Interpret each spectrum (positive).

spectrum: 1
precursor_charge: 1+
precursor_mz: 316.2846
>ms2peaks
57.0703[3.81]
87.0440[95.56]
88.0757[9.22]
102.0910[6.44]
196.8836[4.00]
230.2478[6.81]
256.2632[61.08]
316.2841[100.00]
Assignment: Ion C18H38NO3+, likely [M+H]+ of C18H37NO3; structure open. Retention time: 7.1 min.
Peak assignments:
- 87.0440 = C4H7O2+
- 88.0757 = C4H10NO+
- 102.0910 = C5H12NO+
- 230.2478 = C14H32NO+ (loss of C4H6O2)
- 256.2632 = C16H34NO+ (loss of C2H4O2)
- 316.2841 = C18H38NO3+ precursor
Structure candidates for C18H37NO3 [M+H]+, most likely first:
- 2-[dodecyl(2-hydroxyethyl)amino]ethyl acetate, CCCCCCCCCCCCN(CCO)CCOC(C)=O (52%)
- something else (48%)

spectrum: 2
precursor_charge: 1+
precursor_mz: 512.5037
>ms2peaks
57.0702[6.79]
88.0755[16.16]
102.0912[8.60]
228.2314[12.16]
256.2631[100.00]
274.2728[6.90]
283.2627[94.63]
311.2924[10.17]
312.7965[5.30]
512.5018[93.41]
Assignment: Composition C32H66NO3+; not identified further. Retention time: 7.1 min.
Peak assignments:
- 57.0702 = C4H9+
- 88.0755 = C4H10NO+
- 102.0912 = C5H12NO+
- 228.2314 = C14H30NO+
- 256.2631 = C16H34NO+
- 274.2728 = C16H36NO2+
- 283.2627 = C18H35O2+
- 512.5018 = C32H66NO3+ precursor

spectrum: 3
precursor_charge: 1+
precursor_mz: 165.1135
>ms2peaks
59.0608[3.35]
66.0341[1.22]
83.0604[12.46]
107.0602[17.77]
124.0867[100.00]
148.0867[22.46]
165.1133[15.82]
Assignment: Composition C8H13N4+; not identified further. Retention time: 7.1 min.
Peak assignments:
- 83.0604 = C4H7N2+ (loss of C4H6N2)
- 107.0602 = C6H7N2+ (loss of C2H6N2)
- 124.0867 = C6H10N3+ (loss of C2H3N)
- 148.0867 = C8H10N3+ (loss of NH3)
- 165.1133 = C8H13N4+ precursor

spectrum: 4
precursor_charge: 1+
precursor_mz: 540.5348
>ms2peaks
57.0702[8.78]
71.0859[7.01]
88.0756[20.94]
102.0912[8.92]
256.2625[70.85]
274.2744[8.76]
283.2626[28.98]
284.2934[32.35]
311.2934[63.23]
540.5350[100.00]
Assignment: Composition C34H70NO3+; not identified further. Retention time: 7.2 min.
Peak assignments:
- 57.0702 = C4H9+
- 71.0859 = C5H11+
- 88.0756 = C4H10NO+
- 102.0912 = C5H12NO+
- 256.2625 = C16H34NO+
- 274.2744 = C16H36NO2+
- 283.2626 = C18H35O2+
- 284.2934 = C18H38NO+
- 311.2934 = C20H39O2+
- 540.5350 = C34H70NO3+ precursor

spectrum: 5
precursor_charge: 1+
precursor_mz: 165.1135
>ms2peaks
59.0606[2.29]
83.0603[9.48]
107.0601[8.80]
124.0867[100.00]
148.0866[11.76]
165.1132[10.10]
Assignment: Composition C8H13N4+; not identified further. Retention time: 7.3 min.
Peak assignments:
- 83.0603 = C4H7N2+ (loss of C4H6N2)
- 107.0601 = C6H7N2+ (loss of C2H6N2)
- 124.0867 = C6H10N3+ (loss of C2H3N)
- 148.0866 = C8H10N3+ (loss of NH3)
- 165.1132 = C8H13N4+ precursor

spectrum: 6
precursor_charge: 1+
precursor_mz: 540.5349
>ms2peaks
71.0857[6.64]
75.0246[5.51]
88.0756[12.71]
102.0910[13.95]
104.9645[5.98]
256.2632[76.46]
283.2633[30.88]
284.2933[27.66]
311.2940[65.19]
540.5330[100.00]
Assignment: Composition C34H70NO3+; not identified further. Retention time: 8.5 min.
Peak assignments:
- 71.0857 = C5H11+
- 88.0756 = C4H10NO+
- 102.0910 = C5H12NO+
- 256.2632 = C16H34NO+
- 283.2633 = C18H35O2+
- 311.2940 = C20H39O2+
- 540.5330 = C34H70NO3+ precursor

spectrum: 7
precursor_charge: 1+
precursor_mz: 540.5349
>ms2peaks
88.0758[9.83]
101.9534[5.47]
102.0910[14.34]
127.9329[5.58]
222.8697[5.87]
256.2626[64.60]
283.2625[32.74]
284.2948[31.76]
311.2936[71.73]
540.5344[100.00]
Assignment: Composition C34H70NO3+; not identified further. Retention time: 8.8 min.
Peak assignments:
- 88.0758 = C4H10NO+
- 102.0910 = C5H12NO+
- 256.2626 = C16H34NO+
- 283.2625 = C18H35O2+
- 284.2948 = C18H38NO+
- 311.2936 = C20H39O2+
- 540.5344 = C34H70NO3+ precursor

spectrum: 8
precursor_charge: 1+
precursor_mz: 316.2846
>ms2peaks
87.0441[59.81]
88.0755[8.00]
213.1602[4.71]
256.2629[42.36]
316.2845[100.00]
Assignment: Composition C18H38NO3+; not identified further. Retention time: 8.9 min.
Peak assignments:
- 87.0441 = C4H7O2+
- 88.0755 = C4H10NO+
- 256.2629 = C16H34NO+ (loss of C2H4O2)
- 316.2845 = C18H38NO3+ precursor
Structure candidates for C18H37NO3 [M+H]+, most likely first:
- 2-[dodecyl(2-hydroxyethyl)amino]ethyl acetate, CCCCCCCCCCCCN(CCO)CCOC(C)=O (29%)
- something else (71%)

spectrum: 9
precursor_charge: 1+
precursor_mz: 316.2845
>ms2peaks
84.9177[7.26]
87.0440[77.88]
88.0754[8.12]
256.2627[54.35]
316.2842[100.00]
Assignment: Composition C18H38NO3+; not identified further. Retention time: 9.4 min.
Peak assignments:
- 87.0440 = C4H7O2+
- 88.0754 = C4H10NO+
- 256.2627 = C16H34NO+ (loss of C2H4O2)
- 316.2842 = C18H38NO3+ precursor

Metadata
Mass spectrometer: Q Exactive
Method: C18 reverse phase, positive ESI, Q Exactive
Material: drug tablet or capsule
Drug class: macrolide
Extract: methanol-water (1:1)
Dataset: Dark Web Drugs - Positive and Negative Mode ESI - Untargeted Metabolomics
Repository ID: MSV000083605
